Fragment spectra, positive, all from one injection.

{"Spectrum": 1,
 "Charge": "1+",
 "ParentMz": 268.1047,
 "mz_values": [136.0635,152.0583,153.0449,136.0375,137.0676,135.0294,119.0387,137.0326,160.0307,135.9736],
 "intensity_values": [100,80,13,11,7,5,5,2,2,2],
 "annotation": ["C7H8N2O+•","","","C5H4N4O+•","","C5H3N4O+ loss of C5H11NO3","","","",""]}
-> Ion C10H14N5O4+, likely [M+H]+ of C10H13N5O4; structure open. tR 26 s.
Structure candidates for C10H13N5O4 [M+H]+, most likely first: 2'-Deoxyguanosine, N=c1nc(O)c2ncn(C3CC(O)C(CO)O3)c2[nH]1 20% | Nc1nc(=O)c2ncn(C3OC(CO)CC3O)c2[nH]1 6% | Oxetanocin G, N=c1nc(O)c2ncn(C3OC(CO)C3CO)c2[nH]1 4% | other 70%

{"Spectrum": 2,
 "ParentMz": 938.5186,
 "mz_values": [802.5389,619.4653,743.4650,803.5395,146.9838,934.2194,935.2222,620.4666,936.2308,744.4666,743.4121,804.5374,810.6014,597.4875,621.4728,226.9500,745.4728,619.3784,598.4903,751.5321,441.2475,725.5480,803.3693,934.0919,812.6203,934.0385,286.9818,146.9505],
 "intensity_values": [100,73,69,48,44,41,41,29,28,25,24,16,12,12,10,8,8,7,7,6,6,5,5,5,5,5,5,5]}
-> Unassigned. tR 587 s.

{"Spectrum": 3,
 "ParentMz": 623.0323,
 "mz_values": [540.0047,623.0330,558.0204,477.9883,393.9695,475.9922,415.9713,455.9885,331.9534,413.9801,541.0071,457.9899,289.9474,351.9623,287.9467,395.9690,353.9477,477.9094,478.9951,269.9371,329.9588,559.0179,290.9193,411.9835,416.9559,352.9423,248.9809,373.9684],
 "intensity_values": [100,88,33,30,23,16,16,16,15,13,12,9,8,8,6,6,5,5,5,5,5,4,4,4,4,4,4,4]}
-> Unassigned. tR 49 s.

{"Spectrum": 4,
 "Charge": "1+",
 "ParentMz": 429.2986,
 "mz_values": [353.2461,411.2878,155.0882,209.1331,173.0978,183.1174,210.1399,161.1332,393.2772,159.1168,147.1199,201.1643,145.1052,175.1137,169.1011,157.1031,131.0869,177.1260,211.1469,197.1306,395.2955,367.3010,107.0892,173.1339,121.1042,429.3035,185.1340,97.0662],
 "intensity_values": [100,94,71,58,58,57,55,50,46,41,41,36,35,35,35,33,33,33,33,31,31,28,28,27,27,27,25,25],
 "annotation": ["C24H33O2+ loss of C3H8O2","C27H39O3+ loss of H2O","","C16H17+","C12H13O+","C14H15+","C16H18+•","C12H17+","C27H37O2+ loss of 2 H2O","C12H15+","","C15H21+","","","C13H13+","","C10H11+","","","","","C26H39O+ loss of CH2O3","","C13H17+","","C27H41O4+ (precursor)","C14H17+","C6H9O+"]}
-> Composition C27H41O4+; not identified further. Likely class: Steroids and steroid derivatives. tR 362 s.

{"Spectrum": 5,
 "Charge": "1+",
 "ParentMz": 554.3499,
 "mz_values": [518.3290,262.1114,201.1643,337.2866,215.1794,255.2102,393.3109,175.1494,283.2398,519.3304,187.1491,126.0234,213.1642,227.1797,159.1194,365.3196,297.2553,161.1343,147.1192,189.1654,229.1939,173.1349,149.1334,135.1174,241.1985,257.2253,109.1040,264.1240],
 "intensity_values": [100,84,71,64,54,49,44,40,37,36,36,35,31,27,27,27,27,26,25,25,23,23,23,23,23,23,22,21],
 "annotation": ["C30H48NO4S+ loss of 2 H2O","C11H20NO4S+","C15H21+","","C16H23+","C19H27+","","C13H19+","","","C14H19+","C2H8NO3S+","C16H21+","C17H23+","","C27H41+ loss of C3H11NO6S","","","","C14H21+","","","C11H17+","C10H15+","C15H29S+","C19H29+","","C14H18NO4+"]}
-> Composition C30H52NO6S+; not identified further. Likely class: Steroids and steroid derivatives. tR 329 s.

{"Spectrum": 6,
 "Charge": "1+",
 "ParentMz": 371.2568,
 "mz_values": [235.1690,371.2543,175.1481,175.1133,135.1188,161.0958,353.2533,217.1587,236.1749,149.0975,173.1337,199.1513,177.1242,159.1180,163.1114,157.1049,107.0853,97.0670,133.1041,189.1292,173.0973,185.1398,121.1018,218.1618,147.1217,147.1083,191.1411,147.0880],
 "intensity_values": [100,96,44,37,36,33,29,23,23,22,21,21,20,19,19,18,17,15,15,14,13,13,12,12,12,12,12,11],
 "annotation": ["C15H23O2+ loss of C9H12O","","C13H19+ loss of C11H16O3","C12H15O+ loss of C12H20O2","","C11H13O+","","C15H21O+ loss of C9H14O2","","C10H13O+","C13H17+ loss of C11H18O3","","","C12H15+","C11H15O+","","C8H11+","","","C13H17O+ loss of C11H18O2","C12H13O+ loss of C12H22O2","","C9H13+","","","","",""]}
-> Level 3: C24H34O3 | [M+H]+ | CC(CCC(=O)O)C1CCC2C3=CC=C4CC(=O)CCC4(C)C3CCC21C or isomer. tR 365 s.

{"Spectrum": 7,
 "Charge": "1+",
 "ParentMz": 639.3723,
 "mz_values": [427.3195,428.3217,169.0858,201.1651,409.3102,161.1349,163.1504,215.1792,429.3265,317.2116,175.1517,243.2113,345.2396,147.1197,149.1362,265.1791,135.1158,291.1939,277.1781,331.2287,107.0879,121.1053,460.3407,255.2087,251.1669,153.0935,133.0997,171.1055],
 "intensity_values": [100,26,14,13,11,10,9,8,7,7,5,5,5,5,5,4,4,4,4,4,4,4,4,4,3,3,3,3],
 "annotation": ["C28H43O3+","","C9H13O3+","C15H21+","C28H41O2+","","","C16H23+","","C20H29O3+","","C18H27+","","","","C16H25O3+","","","","","","","","","","","",""]}
-> Composition C34H55O11+; not identified further. tR 313 s.

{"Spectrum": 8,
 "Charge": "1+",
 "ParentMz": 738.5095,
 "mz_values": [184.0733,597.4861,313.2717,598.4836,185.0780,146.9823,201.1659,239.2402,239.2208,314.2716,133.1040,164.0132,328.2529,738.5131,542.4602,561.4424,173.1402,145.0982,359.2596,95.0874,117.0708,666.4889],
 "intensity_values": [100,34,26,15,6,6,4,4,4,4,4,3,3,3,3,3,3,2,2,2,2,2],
 "annotation": ["C5H15NO4P+","","","","","","C15H21+","","","","","","","C41H73NO8P+ (precursor)","","","","","","","",""]}
-> Composition C41H73NO8P+; not identified further. Likely class: Glycerophospholipids. tR 523 s.

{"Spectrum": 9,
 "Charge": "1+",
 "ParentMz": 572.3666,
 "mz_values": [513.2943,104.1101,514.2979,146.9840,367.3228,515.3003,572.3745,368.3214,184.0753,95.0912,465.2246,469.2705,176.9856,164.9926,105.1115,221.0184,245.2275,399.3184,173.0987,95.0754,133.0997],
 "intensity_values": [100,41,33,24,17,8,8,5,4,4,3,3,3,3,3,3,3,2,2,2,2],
 "annotation": ["C25H47NaO7P+ loss of C3H9N","","","C4H4O4P+","C23H43O3+","","C28H56NNaO7P+ (precursor)","","","","","","","","","","","","","",""]}
-> Ion C28H56NNaO7P+, likely [M+Na]+ of C28H56NO7P; structure open. Likely class: Glycerophospholipids. tR 392 s.

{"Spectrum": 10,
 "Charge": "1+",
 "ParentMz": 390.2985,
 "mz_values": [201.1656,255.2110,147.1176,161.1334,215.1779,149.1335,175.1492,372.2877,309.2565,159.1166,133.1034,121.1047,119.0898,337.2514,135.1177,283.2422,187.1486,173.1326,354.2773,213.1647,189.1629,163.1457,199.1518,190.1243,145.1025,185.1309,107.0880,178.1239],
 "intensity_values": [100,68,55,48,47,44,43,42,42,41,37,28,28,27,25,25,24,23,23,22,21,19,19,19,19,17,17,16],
 "annotation": ["C15H21+ loss of C9H19NO3","C19H27+ loss of C5H13NO3","C11H15+","C12H17+","","C11H17+","C13H19+","","C23H33+ loss of CH7NO3","C12H15+","","","","C24H33O+ loss of 2 H2O + NH3","C10H15+","C21H31+ loss of C3H9NO3","C14H19+","C13H17+","","C16H21+ loss of C8H19NO3","","","","C12H16NO+","C11H13+","","","C11H16NO+"]}
-> Composition C24H40NO3+; not identified further. Likely class: Steroids and steroid derivatives. tR 278 s.

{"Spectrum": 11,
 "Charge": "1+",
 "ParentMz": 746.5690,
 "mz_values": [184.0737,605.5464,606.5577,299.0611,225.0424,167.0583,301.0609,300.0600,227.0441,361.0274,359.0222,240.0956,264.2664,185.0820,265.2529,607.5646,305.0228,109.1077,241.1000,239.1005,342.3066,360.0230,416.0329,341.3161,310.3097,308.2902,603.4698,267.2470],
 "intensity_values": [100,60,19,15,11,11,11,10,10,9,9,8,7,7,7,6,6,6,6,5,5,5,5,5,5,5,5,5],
 "annotation": ["C5H15NO4P+","","C35H77NO4P+ loss of C6H4O4","","","C8H9NO3+•","","","","","","","","C9H13O4+","C18H33O+","C39H75O4+ loss of C2H6NO4P","","","C12H18O3P+","","","","","","C20H40NO+","","",""]}
-> Composition C41H81NO8P+; not identified further. tR 535 s.

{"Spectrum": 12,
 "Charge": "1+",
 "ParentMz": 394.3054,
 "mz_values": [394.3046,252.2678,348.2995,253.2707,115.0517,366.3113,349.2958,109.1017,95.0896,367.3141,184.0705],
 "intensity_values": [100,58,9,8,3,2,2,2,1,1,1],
 "annotation": ["C22H40N3O3+ (precursor)","C17H34N+ loss of C5H6N2O3","C21H38N3O+ loss of CH2O2","","C4H7N2O2+","C21H40N3O2+ loss of CO","","","","",""]}
-> Ion C22H40N3O3+; neutral C22H39N3O3, RDBE 5; structure open. tR 350 s.

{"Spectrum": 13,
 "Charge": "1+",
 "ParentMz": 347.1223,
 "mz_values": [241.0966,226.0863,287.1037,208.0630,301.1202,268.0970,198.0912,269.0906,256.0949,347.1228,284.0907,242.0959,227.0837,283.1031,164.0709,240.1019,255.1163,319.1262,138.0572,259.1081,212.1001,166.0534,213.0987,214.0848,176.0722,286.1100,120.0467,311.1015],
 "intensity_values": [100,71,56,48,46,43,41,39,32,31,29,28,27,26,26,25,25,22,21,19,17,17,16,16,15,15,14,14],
 "annotation": ["C14H13N2O2+ loss of C3H6O4","C14H12NO2+ loss of C3H7NO4","C15H15N2O4+ loss of C2H4O2","C13H8N2O+•","C16H17N2O4+ loss of CH2O2","C16H14NO3+ loss of CH5NO3","C13H12NO+ loss of C4H7NO5","C12H15NO6+•","C12H16O6+•","C17H19N2O6+ (precursor)","C16H14NO4+ loss of CH5NO2","C15H14O3+•","C13H11N2O2+ loss of C4H8O4","","C9H10NO2+ loss of C8H9NO4","C15H14NO2+ loss of C2H5NO4","","","","C14H15N2O3+ loss of C3H4O3","","C11H6N2+•","C10H15NO4+•","C10H14O5+•","C10H10NO2+ loss of C7H9NO4","C16H16NO4+ loss of CH3NO2","","C17H15N2O4+ loss of 2 H2O"]}
-> Ion C17H19N2O6+, likely [M+H]+ of C17H18N2O6; structure open. tR 166 s.

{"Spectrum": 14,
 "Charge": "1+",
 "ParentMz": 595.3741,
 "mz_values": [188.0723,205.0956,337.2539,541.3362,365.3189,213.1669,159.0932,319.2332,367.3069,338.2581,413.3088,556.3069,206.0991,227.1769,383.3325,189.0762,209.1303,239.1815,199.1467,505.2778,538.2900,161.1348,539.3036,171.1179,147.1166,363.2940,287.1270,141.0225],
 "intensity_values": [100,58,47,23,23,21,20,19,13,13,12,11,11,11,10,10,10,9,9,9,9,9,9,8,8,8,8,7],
 "annotation": ["C11H10NO2+","","C24H33O+","","","","C10H11N2+","","","","","","","C12H23N2O2+","","","C11H17N2O2+","C18H23+","","","","","","","C11H15+","","",""]}
-> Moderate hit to Trp-CA, CC(CCC(=O)NC(Cc1c[nH]c2ccccc12)C(=O)O)C1CCC2C3C(O)CC4CC(O)CCC4(C)C3CC(O)C12C; C35H50N2O6 as [M+H]+. The formula is firmer than the structure. The isomer Trp-bMCA (CC(CCC(=O)NC(Cc1c[nH]c2ccccc12)C(=O)O)C1CCC2C3C(O)C(O)C4CC(O)CCC4(C)C3CCC12C) fits about as well. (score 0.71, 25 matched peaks). tR 313 s.

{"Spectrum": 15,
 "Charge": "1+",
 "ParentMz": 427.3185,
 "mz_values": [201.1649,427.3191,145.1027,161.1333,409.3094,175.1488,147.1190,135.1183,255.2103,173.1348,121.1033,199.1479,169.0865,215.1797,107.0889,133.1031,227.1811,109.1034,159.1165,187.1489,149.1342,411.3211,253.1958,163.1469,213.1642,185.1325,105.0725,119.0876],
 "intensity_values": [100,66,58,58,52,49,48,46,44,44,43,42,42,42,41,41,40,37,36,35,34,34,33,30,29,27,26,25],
 "annotation": ["C15H21+","C28H43O3+ (precursor)","C11H13+","C12H17+","C28H41O2+ loss of H2O","C13H19+","","C10H15+","C19H27+ loss of C9H16O3","","","C15H19+","C9H13O3+","C16H23+","","","C17H23+","","C12H15+","C14H19+","C11H17+","","C19H25+ loss of C9H18O3","","C16H21+","C14H17+","",""]}
-> Composition C28H43O3+; not identified further. Likely class: Steroids and steroid derivatives. tR 351 s.

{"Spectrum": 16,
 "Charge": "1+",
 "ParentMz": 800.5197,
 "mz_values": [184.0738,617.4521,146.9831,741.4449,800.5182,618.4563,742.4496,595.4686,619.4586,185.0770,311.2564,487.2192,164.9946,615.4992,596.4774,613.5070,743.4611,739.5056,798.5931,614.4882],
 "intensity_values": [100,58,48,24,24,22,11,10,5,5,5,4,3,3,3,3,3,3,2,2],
 "annotation": ["","","C2H5NaO4P+","C41H67NaO8P+ loss of C3H9N","C44H76NNaO8P+ (precursor)","","","","","","C17H36NaO3+","","","","","","","","",""]}
-> Composition C44H76NNaO8P+; not identified further. Likely class: Glycerophospholipids. tR 508 s.

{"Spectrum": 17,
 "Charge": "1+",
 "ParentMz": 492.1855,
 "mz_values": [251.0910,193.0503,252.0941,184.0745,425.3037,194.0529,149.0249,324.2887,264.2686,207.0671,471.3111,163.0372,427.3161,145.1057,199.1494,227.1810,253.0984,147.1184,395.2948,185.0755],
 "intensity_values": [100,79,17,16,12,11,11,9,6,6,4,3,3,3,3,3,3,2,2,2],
 "annotation": ["C13H15O5+","C10H9O4+","","C9H12O4+•","","","C8H5O3+","","","C11H11O4+","","","","","","","","","",""]}
-> Ion C24H30NO10+, likely [M+NH4]+ of C24H26O10; structure open. tR 316 s.

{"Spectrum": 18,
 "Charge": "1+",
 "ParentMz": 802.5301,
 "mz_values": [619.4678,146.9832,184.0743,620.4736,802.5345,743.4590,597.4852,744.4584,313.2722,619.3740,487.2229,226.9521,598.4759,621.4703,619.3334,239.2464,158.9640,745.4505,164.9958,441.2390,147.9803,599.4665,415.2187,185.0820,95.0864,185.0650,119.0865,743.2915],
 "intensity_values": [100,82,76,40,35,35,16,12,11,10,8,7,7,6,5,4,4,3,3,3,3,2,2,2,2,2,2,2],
 "annotation": ["","C2H5NaO4P+","","","C44H78NNaO8P+ (precursor)","C41H69NaO8P+ loss of C3H9N","","C40H68NNaO8P+ loss of C4H10","","","C25H37NaO6P+","","","","","","","","","","","","","","","","",""]}
-> Ion C44H78NNaO8P+, likely [M+Na]+ of C44H78NO8P; structure open. Likely class: Glycerophospholipids. tR 661 s.

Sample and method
Source given for the study: animalia
MS platform: maXis
Preparation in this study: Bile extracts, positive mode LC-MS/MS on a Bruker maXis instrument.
Method: positive mode LC-MS/MS, maXis
Material: bile
Project: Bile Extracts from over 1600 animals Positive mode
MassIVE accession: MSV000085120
